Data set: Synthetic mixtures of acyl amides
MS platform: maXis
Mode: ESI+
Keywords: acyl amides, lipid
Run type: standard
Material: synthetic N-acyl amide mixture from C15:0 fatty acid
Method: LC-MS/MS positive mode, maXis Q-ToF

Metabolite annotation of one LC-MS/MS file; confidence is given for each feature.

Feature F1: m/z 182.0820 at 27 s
77.0399 7
91.0543 100 C7H7+ benzyl/tropylium
92.0579 8
95.0494 39 C6H7O+ (piece *c1ccc(O)cc1)
105.0457 13
107.0498 13 C7H7O+ hydroxybenzyl
118.0668 7
119.0491 52 C8H7O+ loss of CH5NO2
123.0447 44
136.0761 52 C8H10NO+ tyrosine immonium
Call: [M+H]+, C9H11NO3, NC(Cc1ccc(O)cc1)C(=O)O, Tyrosine [level 2]

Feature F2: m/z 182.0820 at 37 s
91.0549 100 C7H7+ benzyl/tropylium
92.0578 7
95.0497 47 C6H7O+ (piece *c1ccc(O)cc1)
105.0453 15
107.0496 14 C7H7O+ hydroxybenzyl
118.0662 9 C8H8N+ loss of CH2O2 + H2O
119.0495 58 C8H7O+ loss of CH5NO2
123.0443 58
136.0760 66 C8H10NO+ tyrosine immonium
147.0456 8
Call: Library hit: Tyrosine; C9H11NO3; [M+H]+; NC(Cc1ccc(O)cc1)C(=O)O.

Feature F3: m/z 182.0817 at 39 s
91.0547 100 C7H7+ benzyl/tropylium
92.0584 9
95.0494 40 C6H7O+ (piece *c1ccc(O)cc1)
97.9702 7
105.0443 12
107.0500 15 C7H7O+ hydroxybenzyl
118.0662 7 C8H8N+ loss of CH2O2 + H2O
119.0495 60 C8H7O+ loss of CH5NO2
123.0443 41
136.0756 52 C8H10NO+ tyrosine immonium
Call: Level 2: Tyrosine | C9H11NO3 | [M+H]+ | NC(Cc1ccc(O)cc1)C(=O)O

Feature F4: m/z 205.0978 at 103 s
117.0584 14 C8H7N+•
118.0655 99 C8H8N+ (piece *c1c[nH]c2ccccc12)
130.0658 16 C9H8N+ indolylmethyl (quinolinium)
132.0809 25 C9H10N+ (piece *Cc1c[nH]c2ccccc12)
142.0658 22 C10H8N+ loss of CH5NO2
143.0726 41 C10H9N+•
144.0807 47 C10H10N+ loss of CH3NO2
146.0608 100 C9H8NO+ loss of C2H5NO
159.0915 16 C10H11N2+ tryptophan immonium
170.0613 16 C11H8NO+ loss of H2O + NH3
Call: Tryptophan, C11H12N2O2, [M+H]+, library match (level 2). SMILES NC(Cc1c[nH]c2ccccc12)C(=O)O

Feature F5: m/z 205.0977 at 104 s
115.0543 23 C9H7+ loss of C2H6N2O2
117.0597 17
118.0655 100 C8H8N+ (piece *c1c[nH]c2ccccc12)
132.0811 33 C9H10N+ (piece *Cc1c[nH]c2ccccc12)
142.0660 23 C10H8N+ loss of CH5NO2
143.0733 44 C10H9N+•
144.0813 42 C10H10N+ loss of CH3NO2
146.0607 92 C9H8NO+ loss of C2H5NO
159.0931 17 C10H11N2+ tryptophan immonium
170.0606 17 C11H8NO+ loss of H2O + NH3
Call: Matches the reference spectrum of Tryptophan. Formula C11H12N2O2, ion [M+H]+, structure NC(Cc1c[nH]c2ccccc12)C(=O)O.

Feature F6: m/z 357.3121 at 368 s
95.0853 6 C7H11+
97.0760 5 C5H9N2+
98.0611 4 C5H8NO+
115.0870 100 C5H11N2O+
116.0712 66 C5H10NO2+
133.0979 12 C5H13N2O2+
321.2914 7
340.2857 40 C20H38NO3+ loss of NH3
341.2888 7
357.3131 6 precursor
Call: Putatively 2,5-diaminopentanoic acid pentadecanoic acid (C20H40N2O3, [M+H]+): CCCCCCCCCCCCCCC(=O)NC(CCCN)C(=O)O The spectrum does not place double bonds or branches.

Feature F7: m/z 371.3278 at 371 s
84.0812 92 C5H10N+
85.0852 7
109.1003 4
129.1028 46 C6H13N2O+
130.0868 100 C6H12NO2+
131.0906 6
147.1138 38 C6H15N2O2+
371.3257 23 precursor
Call: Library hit: CCCCCCCCCCCCCCC(=O)NC(CCCCN)C(=O)O; C21H42N2O3; [M+H]+. Chain isomers are possible.

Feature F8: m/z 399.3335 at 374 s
112.0871 9 C5H10N3+
115.0868 6 C5H11N2O+
116.0710 17 C5H10NO2+
130.0977 6 C5H12N3O+
158.0927 42 C6H12N3O2+
175.1197 31 C6H15N4O2+
340.2854 25 C20H38NO3+ loss of CH5N3
382.3065 15
383.3120 6
399.3338 100 precursor
Call: Ion C21H43N4O3+, likely [M+H]+ of C21H42N4O3; structure open. Likely class: Carboxylic acids and derivatives. Estimated probability 1.00.

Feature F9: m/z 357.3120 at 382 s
95.0861 4 C7H11+
115.0869 33 C5H11N2O+
116.0711 100 C5H10NO2+
133.0974 17 C5H13N2O2+
242.2490 5 C15H32NO+
340.2863 10 C20H38NO3+ loss of NH3
357.3131 12 precursor
Call: Putatively 2,5-diaminopentanoic acid pentadecanoic acid (C20H40N2O3, [M+H]+): CCCCCCCCCCCCCCC(=O)NC(CCCN)C(=O)O Branching and double-bond position are not determined by this spectrum.

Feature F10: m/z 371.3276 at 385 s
84.0813 100 C5H10N+
85.0842 6
129.1026 7 C6H13N2O+
130.0866 68 C6H12NO2+
131.0897 5
147.1133 29 C6H15N2O2+
308.2955 10 C20H38NO+ loss of CH5NO2
371.3280 18 precursor
Call: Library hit: CCCCCCCCCCCCCCC(=O)NC(CCCCN)C(=O)O; C21H42N2O3; [M+H]+. Chain, branch and double-bond positions are not determined.

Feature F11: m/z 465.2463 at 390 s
120.0115 17 C3H6NO2S+
122.0272 80 C3H8NO2S+
151.9840 94 C3H6NO2S2+
153.9997 11 C3H8NO2S2+
178.0006 14 C5H8NO2S2+
195.0278 16 C13H7S+
241.0322 100
344.2260 91 C18H34NO3S+
345.2297 19
346.2411 17
Call: Ion C21H41N2O5S2+, likely [M+H]+ of C21H40N2O5S2; structure open. Estimated probability 0.97.
Chance of each structure for C21H40N2O5S2 [M+H]+: CCCCCCCCCCCCCCC(=O)NC(CSSCC(N)C(=O)O)C(=O)O (45%); something else (55%)

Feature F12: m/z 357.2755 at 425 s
81.0701 7 C6H9+
87.0564 34 C3H7N2O+
88.0393 14 C3H6NO2+
95.0858 9 C7H11+
109.1023 8 C8H13+
116.0335 22
133.0610 100 C4H9N2O3+
225.2215 28 C15H29O+
242.2488 55 C15H32NO+
243.2506 8
Call: Ion C19H37N2O4+, likely [M+H]+ of C19H36N2O4; structure open. Likely class: Carboxylic acids and derivatives. Estimated probability 0.95.

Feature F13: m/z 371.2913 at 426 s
83.0608 6 C4H7N2+
84.0450 25 C4H6NO+
101.0716 4 C4H9N2O+
129.0663 14 C5H9N2O2+
130.0503 100 C5H8NO3+
131.0536 6
147.0764 19 C5H11N2O3+
242.2489 13 C15H32NO+
Call: Ion C20H39N2O4+, likely [M+H]+ of C20H38N2O4; structure open. Estimated probability 0.99.
Chance of each structure for C20H38N2O4 [M+H]+: 5-amino-5-oxo-2-(pentadecanoylamino)pentanoic acid, CCCCCCCCCCCCCCC(=O)NC(CCC(N)=O)C(=O)O (in silico) (9%); something else (91%)

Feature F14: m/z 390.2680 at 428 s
102.0553 6 C4H8NO2+
149.0267 22 C5H9O3S+
166.0542 42 C5H12NO3S+
250.2532 7 C17H32N+
280.2644 28 C18H34NO+
326.2702 100 C19H36NO3+ loss of CH4OS
327.2724 23
Call: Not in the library, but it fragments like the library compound (CCCCCCCCCCCCCCC(=O)NC(CCSC)C(=O)O) offset by +15.9949 = +O. Ion C20H40NO4S+, neutral C20H39NO4S. Treat the relationship as a lead only.

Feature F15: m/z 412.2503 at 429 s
124.0372 12 C4H7NNaO2+
139.0243 15
152.0325 12 C5H7NNaO3+
166.0476 5 C6H9NNaO3+
188.0363 63 C5H11NNaO3S+
321.2308 16
348.2523 89 C19H35NNaO3+ loss of CH4OS
349.2541 19
397.2286 5
412.2502 100 precursor
Call: Ion C20H39NNaO4S+, likely [M+Na]+ of C20H39NO4S; structure open. Estimated probability 0.96.

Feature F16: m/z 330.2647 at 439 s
81.0701 7 C6H9+
85.1018 7 C6H13+
88.0395 18 C3H6NO2+
95.0853 15 C7H11+
106.0504 100 C3H8NO3+
109.1016 6 C8H13+
123.1172 4 C9H15+
266.2473 4
312.2539 11 C18H34NO3+ loss of H2O
Call: Ion C18H36NO4+, likely [M+H]+ of C18H35NO4; structure open. Likely class: Carboxylic acids and derivatives. Estimated probability 0.95.

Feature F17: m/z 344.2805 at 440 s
81.0704 5 C6H9+
95.0859 6 C7H11+
102.0558 21 C4H8NO2+
109.1000 4
120.0658 100 C4H10NO3+
121.0667 5
137.1331 4 C10H17+
280.2625 6
326.2665 12
Call: Ion formula C19H38NO4+; adduct and structure open. Estimated probability 1.00.

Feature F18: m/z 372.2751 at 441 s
84.0452 47 C4H6NO+
95.0865 9 C7H11+
102.0553 52 C4H8NO2+
109.1029 7
130.0505 100 C5H8NO3+
131.0533 8
148.0605 63 C5H10NO4+
149.0639 9
340.1940 8
Call: Ion C20H38NO5+, likely [M+H]+ of C20H37NO5; structure open. Likely class: Carboxylic acids and derivatives. Estimated probability 0.99.
Chance of each structure for C20H37NO5 [M+H]+: 2-(pentadecanoylamino)pentanedioic acid, CCCCCCCCCCCCCCC(=O)NC(CCC(=O)O)C(=O)O (in silico) (10%); something else (90%)

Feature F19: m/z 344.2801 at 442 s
95.0859 9 C7H11+
102.0551 25 C4H8NO2+
120.0659 100 C4H10NO3+
121.0691 7
280.2659 6
326.2701 15 C19H36NO3+ loss of H2O
Call: Ion formula C19H38NO4+; adduct and structure open. Estimated probability 1.00.

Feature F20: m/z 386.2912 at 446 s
81.0706 6 C6H9+
98.0600 77 C5H8NO+
99.0613 5
116.0708 24 C5H10NO2+
126.0552 23 C6H8NO2+
127.0388 6 C6H7O3+
144.0668 100 C6H10NO3+
145.0699 9
162.0774 32 C6H12NO4+
326.2623 8
Call: Ion C21H40NO5+, likely [M+H]+ of C21H39NO5; structure open. Estimated probability 0.99.
Chance of each structure for C21H39NO5 [M+H]+: aminoadipic acid-C15:0, CCCCCCCCCCCCCCC(=O)NC(CCCC(=O)O)C(=O)O (in silico) (10%); something else (90%)

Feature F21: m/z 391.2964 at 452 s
122.0606 14 C7H8NO+
138.0550 19 C7H8NO2+
150.0556 100 C8H8NO2+
151.0585 10
242.2465 5
Call: C23H39N2O3+ fits the precursor and fragments; [M+H]+ of C23H38N2O3. Structure not assigned.

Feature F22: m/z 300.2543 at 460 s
76.0397 61 C2H6NO2+
81.0706 38 C6H9+
83.0867 18 C6H11+
85.1016 32 C6H13+
95.0858 100 C7H11+
96.0886 10
97.1012 9 C7H13+
109.1017 45 C8H13+
123.1170 17 C9H15+
225.2232 8
Call: Ion formula C17H34NO3+; adduct and structure open. Estimated probability 1.00.

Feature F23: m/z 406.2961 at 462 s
119.0495 12 C8H7O+
123.0441 15
136.0763 100 C8H10NO+
137.0790 11
147.0447 12 C9H7O2+
165.0552 57 C9H9O3+
166.0594 5
182.0822 38 C9H12NO3+
183.0855 5
Call: Level 2: Tyr-C15:0 | C24H39NO4 | [M+H]+ | CCCCCCCCCCCCCCC(=O)NC(Cc1ccc(O)cc1)C(=O)O Chain isomers are possible.

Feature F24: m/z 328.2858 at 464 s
86.0606 100 C4H8NO+
87.0446 23 C4H7O2+
95.0863 7 C7H11+
104.0712 24 C4H10NO2+
109.1011 4 C8H13+
Call: Ion formula C19H38NO3+; adduct and structure open. Likely class: Fatty Acyls. Estimated probability 1.00.

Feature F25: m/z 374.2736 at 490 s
95.0868 5 C7H11+
102.0552 11 C4H8NO2+
104.0534 64 C4H10NS+
133.0323 92 C5H9O2S+
134.0352 5
150.0590 100 C5H12NO2S+
152.0546 5
280.2648 12 C18H34NO+ loss of C2H6O2S
326.2705 40 C19H36NO3+ loss of CH4S
327.2723 8
Call: Ion C20H40NO3S+, likely [M+H]+ of C20H39NO3S; structure open. Likely class: Carboxylic acids and derivatives. Estimated probability 1.00.

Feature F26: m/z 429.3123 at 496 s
130.0657 5 C9H8N+
132.0813 7 C9H10N+
144.0813 6 C10H10N+
146.0606 29 C9H8NO+
159.0924 39 C10H11N2+
160.0954 4
170.0609 4 C11H8NO+
188.0714 100 C11H10NO2+
189.0749 13
205.0981 8 C11H13N2O2+
Call: Ion formula C26H41N2O3+; adduct and structure open. Estimated probability 1.00.

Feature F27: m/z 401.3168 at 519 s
130.0643 12
132.0813 19 C9H10N+
148.0773 6
159.0922 61 C10H11N2+
160.0766 100 C10H10NO+
161.0785 15
177.1031 23 C10H13N2O+
178.1087 6
383.3091 8
399.3090 25
Call: Ion C25H41N2O2+, likely [M+H]+ of C25H40N2O2; structure open. Estimated probability 0.99.
Chance of each structure for C25H40N2O2 [M+H]+: N-[2-(5-hydroxy-1H-indol-3-yl)ethyl]pentadecanamide, CCCCCCCCCCCCCCC(=O)NCCc1c[nH]c2ccc(O)cc12 (in silico) (15%); something else (85%)

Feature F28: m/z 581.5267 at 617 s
115.0871 52 C5H11N2O+
116.0711 19 C5H10NO2+
133.0979 13 C5H13N2O2+
294.2806 14 C19H36NO+
321.2919 6 C20H37N2O+
339.3022 21 C20H39N2O2+
340.2893 12
357.3126 100 C20H41N2O3+
358.3160 24
581.5256 8 precursor
Call: Ion C35H69N2O4+, likely [M+H]+ of C35H68N2O4; structure open. Estimated probability 0.83.
Chance of each structure for C35H68N2O4 [M+H]+: CCCCCCCCCCCCCCC(=O)NCCCC(NC(=O)CCCCCCCCCCCCCC)C(=O)O (in silico) (17%); something else (83%)
